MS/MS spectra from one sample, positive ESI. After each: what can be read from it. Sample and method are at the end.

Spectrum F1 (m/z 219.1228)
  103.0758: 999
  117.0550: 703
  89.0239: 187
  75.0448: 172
Ion C10H19O5+, likely [M+H]+ of C10H18O5; structure open. Estimated probability 0.96. Elutes at 439 s.
Chance of each structure for C10H18O5 [M+H]+: diethyl 2-ethoxy-2-methylpropanedioate, CCOC(=O)C(C)(OCC)C(=O)OCC (0.08) | ethyl 4,4-diethoxy-2-oxobutanoate, CCOC(=O)C(=O)CC(OCC)OCC (0.07) | ethyl 4,4-diethoxy-3-oxobutanoate, CCOC(=O)CC(=O)C(OCC)OCC (0.04) | none of these (0.81)
Peaks: 117.0550 = C5H9O3+ | 103.0758 = C5H11O2+ | 89.0239 = C3H5O3+ | 75.0448 = C3H7O2+

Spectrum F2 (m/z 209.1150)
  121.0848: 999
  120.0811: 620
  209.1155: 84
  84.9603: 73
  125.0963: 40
Not annotated. Elutes at 425 s.

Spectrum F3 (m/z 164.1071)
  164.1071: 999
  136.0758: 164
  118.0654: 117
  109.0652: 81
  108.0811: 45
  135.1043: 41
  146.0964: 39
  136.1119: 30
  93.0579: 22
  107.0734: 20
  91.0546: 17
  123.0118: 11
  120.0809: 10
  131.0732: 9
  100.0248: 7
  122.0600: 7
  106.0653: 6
Ion C10H14NO+, likely [M+H]+ of C10H13NO; structure open. Class: Benzene and substituted derivatives. Estimated probability 0.96. Elutes at 431 s.
Chance of each structure for C10H13NO [M+H]+: N-ethyl-N-(3-methylphenyl)formamide, CCN(C=O)c1cccc(C)c1 (0.19) | none of these (0.81)
Peaks: 164.1071 = C10H14NO+ (precursor) | 146.0964 = C10H12N+ loss of H2O | 136.1119 = C9H14N+ loss of CO | 136.0758 = C8H10NO+ loss of C2H4 | 135.1043 = C9H13N+• | 122.0600 = C7H8NO+ loss of C3H6 | 120.0809 = C8H10N+ loss of C2H4O | 118.0654 = C8H8N+ loss of C2H6O | 109.0652 = C7H9O+ loss of C3H5N | 108.0811 = C7H10N+ loss of C3H4O | 107.0734 = C7H9N+• | 93.0579 = C6H7N+• | 91.0546 = C7H7+ loss of C3H7NO

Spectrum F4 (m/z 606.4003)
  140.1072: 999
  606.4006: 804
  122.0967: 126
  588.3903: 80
Best formula C34H55NO8 as [M+H]+; not identified further. Elutes at 439 s.
Peaks: 606.4006 = C34H56NO8+ (precursor) | 588.3903 = C34H54NO7+ loss of H2O | 140.1072 = C8H14NO+ | 122.0967 = C8H12N+

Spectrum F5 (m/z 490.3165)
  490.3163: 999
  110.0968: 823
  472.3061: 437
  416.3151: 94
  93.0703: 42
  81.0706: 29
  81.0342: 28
Ion formula C28H44NO6+; adduct and structure open. Estimated probability 1.00. Elutes at 423 s.
Peaks: 490.3163 = C28H44NO6+ (precursor) | 472.3061 = C28H42NO5+ loss of H2O | 110.0968 = C7H12N+ | 93.0703 = C7H9+

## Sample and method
Source given for the study: environmental samples
MS platform: Q Exactive
Study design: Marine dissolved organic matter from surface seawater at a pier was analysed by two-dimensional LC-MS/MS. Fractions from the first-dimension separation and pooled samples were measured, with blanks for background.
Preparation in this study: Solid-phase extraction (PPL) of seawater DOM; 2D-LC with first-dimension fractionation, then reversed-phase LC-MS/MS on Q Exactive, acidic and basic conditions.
This injection: method: acidic mobile phase; material: seawater dissolved organic matter; setting: surface seawater, pier
Data set: 2D-DOM I
Repository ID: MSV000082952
